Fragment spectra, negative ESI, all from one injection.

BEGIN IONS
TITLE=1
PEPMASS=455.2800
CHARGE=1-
455.2793 999 C28H39O5- precursor
124.0166 300 C6H4O3-•
108.0217 136 C6H4O2-•
61.9883 81
135.0451 70 C8H7O2-
427.2848 70 C27H39O4- loss of CO
437.2689 69 C28H37O4- loss of H2O
80.9168 66
136.0532 61 C8H8O2-•
440.2561 54 C27H36O5-•
END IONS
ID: Composition C28H39O5-; not identified further. CE 27.5.

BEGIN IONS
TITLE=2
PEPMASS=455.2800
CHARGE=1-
455.2798 999 C28H39O5- precursor
138.0322 377 C7H6O3-•
122.0374 171 C7H6O2-•
427.2851 94 C27H39O4- loss of CO
437.2691 94 C28H37O4- loss of H2O
164.0479 50 C9H8O3-•
136.0530 46 C8H8O2-•
371.2569 29
148.0527 27
383.2949 22 C26H39O2- loss of C2O3
END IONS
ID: Ion C28H39O5-, likely [M-H]- of C28H40O5; structure open. CE 27.5.

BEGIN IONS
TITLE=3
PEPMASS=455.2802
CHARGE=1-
455.2801 999 C28H39O5- precursor
233.1181 364 C14H17O3-
221.1545 183 C14H21O2-
205.1231 89 C13H17O2-
356.1628 61 C21H24O5-•
108.0218 54 C6H4O2-•
122.0373 50 C7H6O2-•
163.0400 49 C9H7O3-
164.8358 39
135.0452 38 C8H7O2-
END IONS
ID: Composition C28H39O5-; not identified further. CE 27.5.

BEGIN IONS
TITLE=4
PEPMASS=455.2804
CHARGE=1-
455.2819 999 C28H39O5- precursor
440.2571 667 C27H36O5-•
151.0401 228 C8H7O3-
162.8390 217
137.0244 205 C7H5O3-
123.0087 198
109.0296 159 C6H5O2-
420.0398 149
419.0411 127
160.8424 92
END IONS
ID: Composition C28H39O5-; not identified further. CE 27.5.

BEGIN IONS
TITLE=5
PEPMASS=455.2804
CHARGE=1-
455.2805 999 C28H39O5- precursor
440.2565 711 C27H36O5-•
165.0556 244 C9H9O3-
151.0400 236 C8H7O3-
123.0452 209 C7H7O2-
135.0452 58 C8H7O2-
152.0479 55
423.2538 55 C27H35O4- loss of CH4O
441.2596 55
304.2038 54
END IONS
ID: Ion C28H39O5-, likely [M-H]- of C28H40O5; structure open. CE 27.5.

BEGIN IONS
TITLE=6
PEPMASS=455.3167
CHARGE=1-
455.3164 999 C29H43O4- precursor
411.3267 129 C28H43O2- loss of CO2
55.0188 46 C3H3O-
371.2954 35 C25H39O2- loss of C4H4O2
149.0607 29 C9H9O2-
136.0531 28 C8H8O2-•
95.0503 21 C6H7O-
399.2897 20 C26H39O3- loss of C3H4O
120.8968 13
437.1805 13
END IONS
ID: Composition C29H43O4-; not identified further. CE 27.5.

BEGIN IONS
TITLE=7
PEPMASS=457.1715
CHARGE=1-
59.0138 999 C2H3O2-
123.0453 151 C7H7O2-
71.0138 110 C3H3O2-
161.0454 98 C6H9O5-
127.0765 84 C7H11O2-
99.0816 78 C6H11O-
101.0244 78 C4H5O3-
153.0558 75 C8H9O3-
397.2235 67
113.0244 62 C5H5O3-
END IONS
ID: Composition C21H29O11-; not identified further. CE 27.5.

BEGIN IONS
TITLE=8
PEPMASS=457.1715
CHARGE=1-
59.0138 999 C2H3O2-
353.1603 92 C18H25O7-
71.0138 91 C3H3O2-
101.0245 85 C4H5O3-
209.1185 83 C12H17O3-
397.2228 80
371.1709 69 C18H27O8- loss of C3H2O3
415.2338 54
89.0244 52 C3H5O3-
113.0246 51 C5H5O3-
END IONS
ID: Composition C21H29O11-; not identified further. CE 27.5.

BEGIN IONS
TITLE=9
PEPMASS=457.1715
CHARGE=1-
59.0138 999 C2H3O2-
73.0294 345 C3H5O2-
101.0244 255 C4H5O3-
71.0138 188 C3H3O2-
113.0244 122 C5H5O3-
89.0244 100 C3H5O3-
397.2222 95
161.0457 83 C6H9O5-
83.0139 78 C4H3O2-
191.1079 74 C12H15O2-
END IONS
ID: Ion C21H29O11-, likely [M-H]- of C21H30O11; structure open. CE 27.5.

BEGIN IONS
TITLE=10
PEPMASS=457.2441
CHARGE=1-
59.0138 999 C2H3O2-
71.0138 75 C3H3O2-
253.1807 44
101.0244 41 C4H5O3-
END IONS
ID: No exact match. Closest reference: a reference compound, CC1=CC2C(CC1OC1OC(CO)C(O)C(O)C1O)C(C)CC(=O)C2C(C)C ([M+HCOO]- 443.2287), shifted by +14.0157 (+CH2). 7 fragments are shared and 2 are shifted. Formula C22H36O7, [M+HCOO]-. Likely change: one more CH2 (methylated form or homolog). CE 27.5.

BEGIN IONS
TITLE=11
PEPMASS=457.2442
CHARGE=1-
59.0138 999 C2H3O2-
71.0138 62 C3H3O2-
253.1807 48
101.0244 43 C4H5O3-
END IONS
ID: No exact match. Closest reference: a known compound, CC1=CC2C(CC1OC1OC(CO)C(O)C(O)C1O)C(C)CC(=O)C2C(C)C ([M+HCOO]- 443.2287), shifted by +14.0157 (+CH2). 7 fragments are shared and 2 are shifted. Formula C22H36O7, [M+HCOO]-. Suggests one more CH2 (methylated form or homolog). CE 27.5.

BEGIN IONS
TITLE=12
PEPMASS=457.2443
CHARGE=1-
59.0138 999 C2H3O2-
397.2227 157 C21H33O7- loss of C2H4O2
71.0138 151 C3H3O2-
101.0244 127 C4H5O3-
415.2330 119
73.0294 92 C3H5O2-
113.0244 82 C5H5O3-
89.0244 76 C3H5O3-
457.2448 76 C23H37O9- precursor
253.1804 65
END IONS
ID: Level 3: related to the [M+HCOO]- ion of a known compound, CC1=CC2C(CC1OC1OC(CO)C(O)C(O)C1O)C(C)CC(=O)C2C(C)C, with +CH2 (+14.0157 Da). (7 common, 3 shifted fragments) That gives C22H36O7 ([M+HCOO]-). Most simply one more CH2 (methylated form or homolog), position undetermined. Treat the relationship as a lead only. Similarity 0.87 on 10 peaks. CE 27.5.

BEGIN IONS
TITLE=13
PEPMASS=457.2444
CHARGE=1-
59.0138 999 C2H3O2-
71.0138 106 C3H3O2-
89.0244 105 C3H5O3-
397.2224 74 C21H33O7- loss of C2H4O2
101.0243 65 C4H5O3-
113.0244 57 C5H5O3-
161.0457 46 C6H9O5-
179.0563 42
119.0350 41
END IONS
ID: Level 3: related to the [M+HCOO]- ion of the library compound, CC1=CC2C(CC1OC1OC(CO)C(O)C(O)C1O)C(C)CC(=O)C2C(C)C, with +CH2 (+14.0157 Da). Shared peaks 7, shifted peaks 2. Ion C23H37O9-, neutral C22H36O7. Most simply one more CH2 (methylated form or homolog), position undetermined. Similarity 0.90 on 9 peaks. CE 27.5.

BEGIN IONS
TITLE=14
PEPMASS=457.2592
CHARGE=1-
457.2592 999 C27H37O6- precursor
429.2642 113 C26H37O5- loss of CO
123.0088 74
138.0323 68 C7H6O3-•
110.0374 27 C6H6O2-•
439.2476 24
124.0169 23 C6H4O3-•
109.0296 22 C6H5O2-
137.0244 19 C7H5O3-
166.0273 17 C8H6O4-•
END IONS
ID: Composition C27H37O6-; not identified further. CE 27.5.

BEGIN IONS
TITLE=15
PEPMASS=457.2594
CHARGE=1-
457.2595 999 C27H37O6- precursor
442.2359 328 C26H34O6-•
177.0557 159 C10H9O3-
135.0452 99 C8H7O2-
109.0295 80 C6H5O2-
137.0247 77 C7H5O3-
163.0400 70 C9H7O3-
149.0607 58 C9H9O2-
124.0166 57 C6H4O3-•
125.0242 47 C6H5O3-
END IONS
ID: Composition C27H37O6-; not identified further. CE 27.5.

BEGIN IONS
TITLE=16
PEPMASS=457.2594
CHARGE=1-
457.2596 999 C27H37O6- precursor
442.2358 497 C26H34O6-•
137.0245 214 C7H5O3-
151.0400 188 C8H7O3-
109.0295 113 C6H5O2-
425.2342 54 C26H33O5- loss of CH4O
138.0324 47
123.0087 38
108.0217 36
443.2393 32
END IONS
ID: Composition C27H37O6-; not identified further. CE 27.5.

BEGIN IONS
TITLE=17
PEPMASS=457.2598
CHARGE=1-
457.2593 999 C27H37O6- precursor
123.0089 238
165.0192 165 C8H5O4-
137.0244 123 C7H5O3-
429.2635 102 C26H37O5- loss of CO
124.0167 46 C6H4O3-•
125.0246 42 C6H5O3-
425.2331 42 C26H33O5- loss of CH4O
193.1594 37 C13H21O-
169.0140 36 C7H5O5-
END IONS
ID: Composition C27H37O6-; not identified further. CE 27.5.

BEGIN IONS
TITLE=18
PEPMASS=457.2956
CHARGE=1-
457.2962 999 C28H41O5- precursor
442.2722 497 C27H38O5-•
151.0400 154 C8H7O3-
137.0244 147 C7H5O3-
109.0295 106 C6H5O2-
123.0452 102 C7H7O2-
359.2590 77 C23H35O3- loss of C5H6O2
261.1494 61 C16H21O3-
443.2743 44
123.0089 42
END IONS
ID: Ion C28H41O5-, likely [M-H]- of C28H42O5; structure open. CE 27.5.

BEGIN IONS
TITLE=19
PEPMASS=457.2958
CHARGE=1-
457.2977 999 C28H41O5- precursor
237.1496 296 C14H21O3-
159.0449 231 C10H7O2-
385.3106 129 C26H41O2- loss of C2O3
123.0092 69
218.1322 55 C14H18O2-•
413.3061 41 C27H41O3- loss of CO2
124.0168 33 C6H4O3-•
169.0143 26 C7H5O5-
187.0403 24 C11H7O3-
END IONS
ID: Ion C28H41O5-, likely [M-H]- of C28H42O5; structure open. CE 27.5.

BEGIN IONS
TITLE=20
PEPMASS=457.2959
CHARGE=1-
457.2951 999 C28H41O5- precursor
442.2722 743 C27H38O5-•
151.0401 251 C8H7O3-
137.0244 225 C7H5O3-
109.0295 159 C6H5O2-
361.2385 55 C22H33O4- loss of C6H8O
425.2700 54 C27H37O4- loss of CH4O
138.0323 53
443.2770 50
281.1751 40 C16H25O4-
END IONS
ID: Ion C28H41O5-, likely [M-H]- of C28H42O5; structure open. CE 27.5.

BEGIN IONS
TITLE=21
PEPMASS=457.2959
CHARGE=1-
457.2961 999 C28H41O5- precursor
442.2721 829 C27H38O5-•
151.0400 290 C8H7O3-
123.0452 285 C7H7O2-
165.0556 241 C9H9O3-
443.2755 68
425.2697 66 C27H37O4- loss of CH4O
137.0244 53 C7H5O3-
152.0480 43
END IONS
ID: Ion C28H41O5-, likely [M-H]- of C28H42O5; structure open. CE 27.5.

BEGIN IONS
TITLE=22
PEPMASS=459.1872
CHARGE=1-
237.1132 999 C13H17O4-
459.1872 970 C21H31O11- precursor
297.1342 562 C15H21O6-
235.1340 359 C14H19O3-
124.0166 213 C6H4O3-•
279.1238 140 C15H19O5-
59.0138 128 C2H3O2-
225.0402 73 C10H9O6-
255.0877 60 C12H15O6-
261.1132 57 C15H17O4-
END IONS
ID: Ion C21H31O11-, likely [M-H]- of C21H32O11; structure open. CE 27.5.

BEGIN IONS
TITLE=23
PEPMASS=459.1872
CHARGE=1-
237.1129 999 C13H17O4-
459.1869 821 C21H31O11- precursor
59.0138 665 C2H3O2-
197.0454 618 C9H9O5-
421.1138 610
297.1336 470 C15H21O6-
182.0222 462 C8H6O5-•
123.0088 353
235.1334 338 C14H19O3-
137.0244 337 C7H5O3-
END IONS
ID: Ion C21H31O11-, likely [M-H]- of C21H32O11; structure open. CE 27.5.

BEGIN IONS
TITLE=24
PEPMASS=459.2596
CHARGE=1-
59.0138 999 C2H3O2-
399.2384 162 C21H35O7- loss of C2H4O2
71.0137 69 C3H3O2-
161.0454 61 C6H9O5-
101.0243 57 C4H5O3-
223.1340 42 C13H19O3-
END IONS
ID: Composition C23H39O9-; not identified further. CE 27.5.

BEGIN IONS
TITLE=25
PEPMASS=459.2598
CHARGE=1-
59.0138 999 C2H3O2-
71.0138 118 C3H3O2-
73.0295 114 C3H5O2-
101.0245 99 C4H5O3-
399.2396 78 C21H35O7- loss of C2H4O2
113.0246 70 C5H5O3-
161.0456 50 C6H9O5-
89.0244 46 C3H5O3-
END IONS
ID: Ion C23H39O9-, likely [M-H]- of C23H40O9; structure open. CE 27.5.

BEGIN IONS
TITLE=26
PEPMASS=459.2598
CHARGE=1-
59.0138 999 C2H3O2-
71.0138 67 C3H3O2-
101.0244 57 C4H5O3-
417.2499 55 C21H37O8- loss of C2H2O
399.2381 42 C21H35O7- loss of C2H4O2
END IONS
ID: Composition C23H39O9-; not identified further. CE 27.5.

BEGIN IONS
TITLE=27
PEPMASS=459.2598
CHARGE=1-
59.0138 999 C2H3O2-
399.2385 65 C21H35O7- loss of C2H4O2
71.0138 50 C3H3O2-
89.0244 46 C3H5O3-
101.0246 43 C4H5O3-
END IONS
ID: Composition C23H39O9-; not identified further. CE 27.5.

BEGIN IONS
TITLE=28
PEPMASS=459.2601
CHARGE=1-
59.0138 999 C2H3O2-
61.9883 328
399.2383 144 C21H35O7- loss of C2H4O2
161.0455 92 C6H9O5-
71.0138 63 C3H3O2-
101.0243 61 C4H5O3-
END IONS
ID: Composition C23H39O9-; not identified further. CE 27.5.

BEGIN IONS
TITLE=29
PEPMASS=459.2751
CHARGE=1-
387.2903 999 C25H39O3- loss of C2O3
415.2856 682 C26H39O4- loss of CO2
459.2755 330 C27H39O6- precursor
175.0399 110 C10H7O3-
316.1676 80
388.2941 68
123.0088 62
371.2949 59 C25H39O2- loss of C2O4
147.0087 56
147.0450 55 C9H7O2-
END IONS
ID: Ion C27H39O6-, likely [M-H]- of C27H40O6; structure open. CE 27.5.
Ranked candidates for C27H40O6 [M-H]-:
CC1=C(CCCCCCCCCCCCCCCCCC2=C(C)C(=O)OC2=O)C(=O)OC1=O (in silico) (10%)
CCCCCCCCC1=C(CC(CCCCCCCC)C2=C(C)C(=O)OC2=O)C(=O)OC1=O (in silico) (6%)
none of these (84%)

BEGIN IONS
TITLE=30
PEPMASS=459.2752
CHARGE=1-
459.2750 999 C27H39O6- precursor
444.2511 288 C26H36O6-•
137.0246 168 C7H5O3-
109.0296 167 C6H5O2-
151.0403 117 C8H7O3-
61.9882 58
445.2534 40
138.0317 39 C7H6O3-•
59.0136 33 C2H3O2-
137.0606 32 C8H9O2-
END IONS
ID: Composition C27H39O6-; not identified further. CE 27.5.

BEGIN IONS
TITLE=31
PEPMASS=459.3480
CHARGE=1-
163.0765 999 C10H11O2-
459.3479 308 C29H47O4- precursor
135.0817 47 C9H11O-
END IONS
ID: Ion C29H47O4-, likely [M-H]- of C29H48O4; structure open. Likely class: Prenol lipids. CE 27.5.
Ranked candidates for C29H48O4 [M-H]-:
13'-carboxy-alpha-tocopherol, Cc1c(C)c2c(c(C)c1O)CCC(C)(CCCC(C)CCCC(C)CCCC(C)C(=O)O)O2 (51%)
Cc1c(C)c2c(c(C)c1O)CCC(C)(CCCC(C)CCCC(CCCC(C)C)C(=O)O)O2 (in silico) (3%)
none of these (46%)

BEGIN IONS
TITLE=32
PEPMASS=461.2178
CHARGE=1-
461.2176 999 C25H33O8- precursor
193.0141 393 C9H5O5-
151.0401 196 C8H7O3-
207.1028 80 C12H15O3-
245.1183 79 C15H17O3-
137.0242 60 C7H5O3-
225.1138 53 C12H17O4-
175.0400 52 C10H7O3-
150.0324 47 C8H6O3-•
289.1070 42
END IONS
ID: Ion C25H33O8-, likely [M-H]- of C25H34O8; structure open. CE 27.5.

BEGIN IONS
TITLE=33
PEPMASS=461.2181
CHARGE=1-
461.2176 999 C25H33O8- precursor
193.0142 448 C9H5O5-
151.0400 247 C8H7O3-
245.1179 97 C15H17O3-
207.1026 78 C12H15O3-
150.0321 57 C8H6O3-•
175.0404 56 C10H7O3-
225.1130 52 C12H17O4-
149.0245 48 C8H5O3-
209.0090 47 C9H5O6-
END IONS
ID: Ion C25H33O8-, likely [M-H]- of C25H34O8; structure open. CE 27.5.

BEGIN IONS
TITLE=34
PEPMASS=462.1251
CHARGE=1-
61.9883 999
178.0635 93
399.1295 69
237.0768 55 C12H13O5-
316.0221 49
END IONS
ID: Formula only (level 4): ion C18H24NO13-; adduct uncertain. CE 27.5.

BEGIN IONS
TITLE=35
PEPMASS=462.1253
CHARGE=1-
168.0302 999 C7H6NO4-
192.0064 619
193.0141 604 C9H5O5-
462.1250 287 C18H24NO13- precursor
61.9883 195
153.0194 194 C7H5O4-
109.0295 185 C6H5O2-
207.0298 185 C10H7O5-
234.0169 127 C11H6O6-•
195.0297 89 C9H7O5-
END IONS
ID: Ion formula probably C18H24NO13-. CE 27.5.

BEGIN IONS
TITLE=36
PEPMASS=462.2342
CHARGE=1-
61.9883 999
59.0138 86 C2H3O2-
316.0222 86
END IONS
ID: Precursor ion composition C21H36NO10-; no structure assigned. CE 27.5.

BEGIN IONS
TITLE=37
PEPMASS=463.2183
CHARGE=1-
463.2183 999 C21H35O11- precursor
71.0138 646 C3H3O2-
331.1760 512 C16H27O7-
101.0244 436 C4H5O3-
59.0138 385 C2H3O2-
161.0456 330 C6H9O5-
85.0295 282 C4H5O2-
73.0294 275 C3H5O2-
113.0245 254 C5H5O3-
89.0244 218 C3H5O3-
END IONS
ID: Ion C21H35O11-, likely [M-H]- of C21H36O11; structure open. Likely class: Prenol lipids. CE 27.5.

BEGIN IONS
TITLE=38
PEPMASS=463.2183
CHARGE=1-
463.2183 999 C21H35O11- precursor
71.0138 602 C3H3O2-
59.0138 588 C2H3O2-
89.0244 570 C3H5O3-
101.0244 508 C4H5O3-
331.1760 410 C16H27O7-
149.0455 285 C5H9O5-
161.0455 228 C6H9O5-
73.0294 225 C3H5O2-
85.0295 213 C4H5O2-
END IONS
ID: Ion C21H35O11-, likely [M-H]- of C21H36O11; structure open. CE 27.5.

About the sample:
Species named by the depositors: Ardisia japonica
MS platform: Q Exactive
Data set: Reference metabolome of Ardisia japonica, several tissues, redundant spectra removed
